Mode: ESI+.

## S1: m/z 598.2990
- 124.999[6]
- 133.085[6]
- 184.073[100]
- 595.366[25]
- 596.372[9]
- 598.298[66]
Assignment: Not annotated. Retention 3.6 min.

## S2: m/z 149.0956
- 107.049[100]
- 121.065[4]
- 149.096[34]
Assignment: The ion is C10H13O+. Retention 2.3 min.
Peaks:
149.096 C10H13O+ (precursor)
121.065 C8H9O+ (loss of C2H4)
107.049 C7H7O+ (loss of C3H6)

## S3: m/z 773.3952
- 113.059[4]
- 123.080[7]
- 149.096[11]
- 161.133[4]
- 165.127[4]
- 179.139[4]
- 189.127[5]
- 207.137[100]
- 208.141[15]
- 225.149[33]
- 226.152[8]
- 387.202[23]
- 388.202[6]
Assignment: The ion is C38H61O16+. Retention 2.2 min.
Ranked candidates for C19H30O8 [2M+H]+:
CC1=C(C=CC(C)O)C(C)(C)CC(OC2OC(CO)C(O)C(O)C2O)C1=O (in silico): 0.13
Apocynoside I, CC(O)C=CC1C(COC2OC(CO)C(O)C(O)C2O)=CC(=O)CC1(C)C: 0.05
CC1=CC(=O)CC(C)(C)C1=CC(O)C(C)OC1OC(CO)C(O)C(O)C1O: 0.04
CC1=C(C=CC(C)OC2OC(CO)C(O)C(O)C2O)C(C)(C)CC(O)C1=O: 0.04
none of these: 0.74
Peaks:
387.202 C19H31O8+
207.137 C13H19O2+
189.127 C13H17O+
165.127 C11H17O+
149.096 C10H13O+
123.080 C8H11O+
113.059 C6H9O2+

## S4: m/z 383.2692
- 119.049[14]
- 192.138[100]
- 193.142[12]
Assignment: The ion is C24H35N2O2+. Class: Benzene and substituted derivatives. Retention 4.0 min.
Peaks:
192.138 C12H18NO+ (loss of C12H17NO)
119.049 C8H7O+

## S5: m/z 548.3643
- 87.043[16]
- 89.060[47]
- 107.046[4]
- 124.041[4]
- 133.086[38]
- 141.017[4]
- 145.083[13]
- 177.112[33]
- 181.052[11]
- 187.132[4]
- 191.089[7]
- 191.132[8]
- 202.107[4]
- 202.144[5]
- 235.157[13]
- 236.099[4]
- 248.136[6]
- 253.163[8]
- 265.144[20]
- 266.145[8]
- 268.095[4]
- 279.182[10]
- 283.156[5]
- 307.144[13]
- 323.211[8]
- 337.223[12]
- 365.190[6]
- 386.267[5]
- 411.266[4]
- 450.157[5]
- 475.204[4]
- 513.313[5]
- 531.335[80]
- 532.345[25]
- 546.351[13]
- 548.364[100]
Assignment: The ion is C24H54NO12+. Another ion of the same compound would help confirm this. Retention 3.0 min.
Peaks:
548.364 C24H54NO12+ (precursor)
531.335 C24H51O12+ (loss of NH3)
279.182 C16H25NO3+•
265.144 C15H21O4+
235.157 C14H21NO2+•
202.144 C10H20NO3+
202.107 C9H16NO4+
187.132 C10H19O3+
181.052 C12H7NO+•
133.086 C6H13O3+
89.060 C4H9O2+
87.043 C4H7O2+

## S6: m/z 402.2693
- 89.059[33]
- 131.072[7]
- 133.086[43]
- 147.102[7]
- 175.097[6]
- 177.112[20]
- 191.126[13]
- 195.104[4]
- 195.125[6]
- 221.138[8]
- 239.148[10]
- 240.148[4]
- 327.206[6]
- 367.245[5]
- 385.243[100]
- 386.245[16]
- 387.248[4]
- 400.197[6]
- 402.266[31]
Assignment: C17H40NO9+; most likely C17H36O9 as [M+NH4]+. No structure assigned. Retention 2.5 min.
Ranked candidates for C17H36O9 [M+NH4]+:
CC(O)COCCOCCOCCOCCOCCOCCOCCO: 0.15
COCCOCCOCCOCCOCCOCCOCCOCCO: 0.10
OCCCOCCOCCOCCOCCOCCOCCOCCO (in silico): 0.09
none of these: 0.66
Peaks:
402.266 C17H40NO9+ (precursor)
385.243 C17H37O9+ (loss of NH3)
239.148 C10H23O6+ (loss of C7H17NO3)
221.138 C10H21O5+ (loss of C7H19NO4)
175.097 C8H15O4+
147.102 C7H15O3+
133.086 C6H13O3+
89.059 C4H9O2+

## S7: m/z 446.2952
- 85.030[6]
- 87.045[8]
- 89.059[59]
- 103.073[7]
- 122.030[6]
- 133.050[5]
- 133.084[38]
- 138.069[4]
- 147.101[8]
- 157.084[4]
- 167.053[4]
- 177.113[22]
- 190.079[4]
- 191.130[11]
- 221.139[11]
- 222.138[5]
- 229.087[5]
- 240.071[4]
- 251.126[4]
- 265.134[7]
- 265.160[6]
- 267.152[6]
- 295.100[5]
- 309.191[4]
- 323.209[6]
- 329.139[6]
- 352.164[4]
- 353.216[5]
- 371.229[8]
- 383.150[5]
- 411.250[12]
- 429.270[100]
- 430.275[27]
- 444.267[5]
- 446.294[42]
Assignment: C19H44NO10+; most likely C19H40O10 as [M+NH4]+. No structure assigned. Retention 2.6 min.
Ranked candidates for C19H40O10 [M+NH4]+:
CC(O)COCCOCCOCCOCCOCCOCCOCCOCCO: 0.24
nonaethylene glycol monomethyl ether, COCCOCCOCCOCCOCCOCCOCCOCCOCCO: 0.09
OCCCOCCOCCOCCOCCOCCOCCOCCOCCO (in silico): 0.05
none of these: 0.62
Peaks:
446.294 C19H44NO10+ (precursor)
429.270 C19H41O10+ (loss of NH3)
353.216 C16H33O8+ (loss of C3H11NO2)
240.071 C7H14NO8+
221.139 C10H21O5+
191.130 C12H17NO+•
147.101 C7H15O3+
133.050 C5H9O4+
89.059 C4H9O2+

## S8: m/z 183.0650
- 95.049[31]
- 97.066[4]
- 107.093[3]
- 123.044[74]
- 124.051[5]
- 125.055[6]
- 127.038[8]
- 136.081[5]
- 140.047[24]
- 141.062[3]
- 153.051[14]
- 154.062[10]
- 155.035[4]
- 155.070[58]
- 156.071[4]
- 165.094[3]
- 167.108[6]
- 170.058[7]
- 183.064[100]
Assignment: The ion is C9H11O4+. Retention 2.4 min.
Peaks:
183.064 C9H11O4+ (precursor)
155.070 C8H11O3+ (loss of CO)
154.062 C8H10O3+•
140.047 C7H8O3+•
127.038 C6H7O3+ (loss of C3H4O)
123.044 C7H7O2+ (loss of C2H4O2)
95.049 C6H7O+ (loss of C3H4O3)

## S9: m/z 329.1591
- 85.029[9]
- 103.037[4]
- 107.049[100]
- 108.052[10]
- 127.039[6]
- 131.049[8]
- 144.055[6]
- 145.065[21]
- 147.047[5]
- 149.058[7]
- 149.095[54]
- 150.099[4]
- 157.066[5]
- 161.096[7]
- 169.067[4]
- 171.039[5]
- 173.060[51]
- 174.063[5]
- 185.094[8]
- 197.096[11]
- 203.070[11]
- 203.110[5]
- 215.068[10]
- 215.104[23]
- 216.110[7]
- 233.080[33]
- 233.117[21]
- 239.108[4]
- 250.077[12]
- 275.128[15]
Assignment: C16H25O7+; most likely C16H24O7 as [M+H]+. No structure assigned. Retention 2.3 min.
Ranked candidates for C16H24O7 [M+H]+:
Rhododendrin, CC(CCc1ccc(O)cc1)OC1OC(CO)C(O)C(O)C1O: 0.47
CC(O)CCc1ccc(OC2OC(CO)C(O)C(O)C2O)cc1: 0.10
none of these: 0.43
Peaks:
275.128 C16H19O4+ (loss of 3 H2O)
233.117 C14H17O3+ (loss of C2H8O4)
233.080 C13H13O4+ (loss of C3H12O3)
197.096 C14H13O+ (loss of C2H12O6)
173.060 C11H9O2+ (loss of C5H16O5)
161.096 C11H13O+ (loss of C5H12O6)
149.095 C10H13O+ (loss of C6H12O6)
145.065 C10H9O+ (loss of C6H16O6)
131.049 C9H7O+ (loss of C7H18O6)
127.039 C6H7O3+
107.049 C7H7O+
85.029 C4H5O2+

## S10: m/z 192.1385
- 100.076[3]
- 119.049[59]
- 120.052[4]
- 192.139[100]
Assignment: The ion is C12H18NO+. Class: Benzene and substituted derivatives. Retention 4.0 min.
Peaks:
192.139 C12H18NO+ (precursor)
119.049 C8H7O+ (loss of C4H11N)
100.076 C5H10NO+ (loss of C7H8)

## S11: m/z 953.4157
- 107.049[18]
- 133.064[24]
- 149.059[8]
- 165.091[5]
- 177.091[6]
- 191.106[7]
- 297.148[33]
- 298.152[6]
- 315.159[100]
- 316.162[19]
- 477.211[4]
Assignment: The ion is C50H65O18+. Class: Diarylheptanoids. Retention 3.1 min.
Ranked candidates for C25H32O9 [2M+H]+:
O=C(CCc1ccc(O)cc1)CC(CCc1ccc(O)cc1)OC1OC(CO)C(O)C(O)C1O: 0.30
none of these: 0.70
Peaks:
477.211 C25H33O9+
315.159 C19H23O4+
297.148 C19H21O3+
191.106 C12H15O2+
177.091 C11H13O2+
165.091 C10H13O2+
149.059 C9H9O2+
133.064 C9H9O+
107.049 C7H7O+

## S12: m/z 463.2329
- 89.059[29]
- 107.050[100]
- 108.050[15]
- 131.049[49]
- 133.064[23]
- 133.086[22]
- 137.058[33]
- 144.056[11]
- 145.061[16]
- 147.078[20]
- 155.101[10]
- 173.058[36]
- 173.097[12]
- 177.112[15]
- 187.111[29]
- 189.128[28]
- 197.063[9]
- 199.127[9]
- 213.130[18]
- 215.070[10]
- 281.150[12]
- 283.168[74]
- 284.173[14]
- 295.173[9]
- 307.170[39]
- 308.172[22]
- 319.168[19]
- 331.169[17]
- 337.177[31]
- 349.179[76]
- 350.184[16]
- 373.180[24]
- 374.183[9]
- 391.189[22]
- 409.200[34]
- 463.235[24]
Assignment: C25H35O8+; most likely C25H34O8 as [M+H]+. No structure assigned. Retention 3.5 min.
Ranked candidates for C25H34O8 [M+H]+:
OCC1OC(OC(CCCCc2ccc(O)cc2)CCc2ccc(O)cc2)C(O)C(O)C1O: 0.10
none of these: 0.90
Peaks:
463.235 C25H35O8+ (precursor)
409.200 C25H29O5+ (loss of 3 H2O)
391.189 C25H27O4+ (loss of H8O4)
373.180 C25H25O3+ (loss of H10O5)
349.179 C23H25O3+ (loss of C2H10O5)
331.169 C23H23O2+ (loss of C2H12O6)
319.168 C22H23O2+ (loss of C3H12O6)
283.168 C19H23O2+ (loss of C6H12O6)
215.070 C13H11O3+
189.128 C13H17O+
187.111 C13H15O+
133.086 C6H13O3+
133.064 C9H9O+
131.049 C9H7O+
107.050 C7H7O+
89.059 C4H9O2+

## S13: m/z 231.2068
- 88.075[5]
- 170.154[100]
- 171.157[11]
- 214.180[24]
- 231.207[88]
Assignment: C12H27N2O2+; most likely C12H26N2O2 as [M+H]+. No structure assigned. Retention 3.0 min.
Ranked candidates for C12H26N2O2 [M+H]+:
N-[2-(2-hydroxyethylamino)ethyl]octanamide, CCCCCCCC(=O)NCCNCCO: 0.15
none of these: 0.85
Peaks:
231.207 C12H27N2O2+ (precursor)
214.180 C12H24NO2+ (loss of NH3)
170.154 C10H20NO+ (loss of C2H7NO)
88.075 C4H10NO+ (loss of C8H17NO)

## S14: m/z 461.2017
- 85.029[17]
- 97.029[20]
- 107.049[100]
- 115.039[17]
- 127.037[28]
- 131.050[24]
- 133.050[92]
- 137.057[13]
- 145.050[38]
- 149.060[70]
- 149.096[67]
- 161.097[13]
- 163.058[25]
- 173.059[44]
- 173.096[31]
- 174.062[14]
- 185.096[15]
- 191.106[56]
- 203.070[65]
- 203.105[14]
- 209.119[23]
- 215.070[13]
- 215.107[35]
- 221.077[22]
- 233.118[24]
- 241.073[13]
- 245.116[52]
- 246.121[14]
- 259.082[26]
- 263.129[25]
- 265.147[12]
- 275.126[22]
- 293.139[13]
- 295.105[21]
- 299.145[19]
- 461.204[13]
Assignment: Tentative: 4-(4-Hydroxyphenyl)-2-butanyl 6-O-[(4xi)-alpha-L-threo-pentofuranosyl]-beta-D-glucopyranoside (C21H32O11, [M+H]+), CC(CCc1ccc(O)cc1)OC1OC(COC2OC(CO)C(O)C2O)C(O)C(O)C1O, or a close isomer. Retention 2.3 min.
Peaks:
461.204 C21H33O11+ (precursor)
259.082 C11H15O7+
245.116 C15H17O3+
215.107 C14H15O2+
203.070 C12H11O3+
191.106 C12H15O2+
185.096 C13H13O+
173.096 C12H13O+
173.059 C11H9O2+
161.097 C11H13O+
149.096 C10H13O+
149.060 C9H9O2+
133.050 C5H9O4+
115.039 C5H7O3+
107.049 C7H7O+
85.029 C4H5O2+

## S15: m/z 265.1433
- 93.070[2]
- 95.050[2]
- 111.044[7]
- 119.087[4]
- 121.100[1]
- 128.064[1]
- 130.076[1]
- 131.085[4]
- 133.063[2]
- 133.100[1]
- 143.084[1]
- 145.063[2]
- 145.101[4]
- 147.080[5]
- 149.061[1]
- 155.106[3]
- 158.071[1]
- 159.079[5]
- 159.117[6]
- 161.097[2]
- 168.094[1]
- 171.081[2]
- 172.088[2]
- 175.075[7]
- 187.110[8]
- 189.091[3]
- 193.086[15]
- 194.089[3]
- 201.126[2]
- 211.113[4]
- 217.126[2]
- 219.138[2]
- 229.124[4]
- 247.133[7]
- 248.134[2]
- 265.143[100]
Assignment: The ion is C15H21O4+. Retention 2.3 min.
Peaks:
265.143 C15H21O4+ (precursor)
247.133 C15H19O3+ (loss of H2O)
219.138 C14H19O2+ (loss of CH2O2)
201.126 C14H17O+ (loss of CH2O2 + H2O)
193.086 C11H13O3+ (loss of C4H8O)
189.091 C12H13O2+ (loss of C3H8O2)
175.075 C11H11O2+ (loss of C4H10O2)
172.088 C12H12O+•
161.097 C11H13O+ (loss of C4H8O3)
159.117 C12H15+ (loss of C3H6O4)
155.106 C9H15O2+ (loss of C6H6O2)
147.080 C10H11O+ (loss of C5H10O3)
145.101 C11H13+ (loss of C4H8O4)
133.100 C10H13+ (loss of C5H8O4)
131.085 C10H11+ (loss of C5H10O4)
111.044 C6H7O2+ (loss of C9H14O2)
95.050 C6H7O+ (loss of C9H14O3)
93.070 C7H9+ (loss of C8H12O4)

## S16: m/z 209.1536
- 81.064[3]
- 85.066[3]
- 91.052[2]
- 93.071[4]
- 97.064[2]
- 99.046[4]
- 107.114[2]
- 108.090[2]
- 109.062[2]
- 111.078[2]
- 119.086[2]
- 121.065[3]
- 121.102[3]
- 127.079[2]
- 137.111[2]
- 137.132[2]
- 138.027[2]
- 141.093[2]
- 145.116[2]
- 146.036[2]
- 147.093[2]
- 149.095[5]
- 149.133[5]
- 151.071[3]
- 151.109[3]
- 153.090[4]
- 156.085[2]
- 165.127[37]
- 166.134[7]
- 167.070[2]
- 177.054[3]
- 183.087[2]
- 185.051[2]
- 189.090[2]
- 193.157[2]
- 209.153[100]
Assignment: The ion is C13H21O2+. Retention 3.3 min.
Peaks:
209.153 C13H21O2+ (precursor)
165.127 C11H17O+ (loss of C2H4O)
153.090 C9H13O2+ (loss of C4H8)
149.133 C11H17+ (loss of C2H4O2)
137.132 C10H17+ (loss of C3H4O2)
121.102 C9H13+ (loss of C4H8O2)
121.065 C8H9O+ (loss of C5H12O)
119.086 C9H11+ (loss of C4H10O2)
97.064 C6H9O+ (loss of C7H12O)
93.071 C7H9+ (loss of C6H12O2)

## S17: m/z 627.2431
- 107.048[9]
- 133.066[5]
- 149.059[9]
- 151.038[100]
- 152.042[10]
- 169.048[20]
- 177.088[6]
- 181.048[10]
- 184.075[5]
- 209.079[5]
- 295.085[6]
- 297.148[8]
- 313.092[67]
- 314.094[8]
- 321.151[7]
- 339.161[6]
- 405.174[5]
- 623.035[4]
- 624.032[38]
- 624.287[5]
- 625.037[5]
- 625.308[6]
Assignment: C33H39O12+; most likely C33H38O12 as [M+H]+. No structure assigned. Retention 3.6 min.
Ranked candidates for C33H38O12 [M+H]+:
COc1cc(C(=O)OCC2OC(OC(CCc3ccc(O)cc3)CC(=O)CCc3ccc(O)cc3)C(O)C(O)C2O)ccc1O (in silico): 0.15
none of these: 0.85
Peaks:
405.174 C18H29O10+
313.092 C14H17O8+
297.148 C19H21O3+
151.038 C8H7O3+
149.059 C9H9O2+
107.048 C7H7O+

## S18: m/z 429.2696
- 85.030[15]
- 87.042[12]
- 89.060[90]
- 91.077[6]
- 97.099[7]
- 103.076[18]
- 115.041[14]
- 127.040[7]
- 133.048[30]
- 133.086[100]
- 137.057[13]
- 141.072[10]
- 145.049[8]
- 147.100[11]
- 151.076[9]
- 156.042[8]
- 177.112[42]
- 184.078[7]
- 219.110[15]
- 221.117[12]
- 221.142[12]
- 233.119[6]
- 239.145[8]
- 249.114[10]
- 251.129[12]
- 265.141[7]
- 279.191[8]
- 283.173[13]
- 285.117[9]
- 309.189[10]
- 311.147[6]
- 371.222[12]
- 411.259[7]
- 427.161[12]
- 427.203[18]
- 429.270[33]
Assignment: The ion is C19H41O10+. Retention 2.6 min.
Peaks:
429.270 C19H41O10+ (precursor)
411.259 C19H39O9+ (loss of H2O)
285.117 C10H21O9+ (loss of C9H20O)
221.117 C13H17O3+
151.076 C9H11O2+
145.049 C6H9O4+
133.086 C6H13O3+
103.076 C5H11O2+
89.060 C4H9O2+
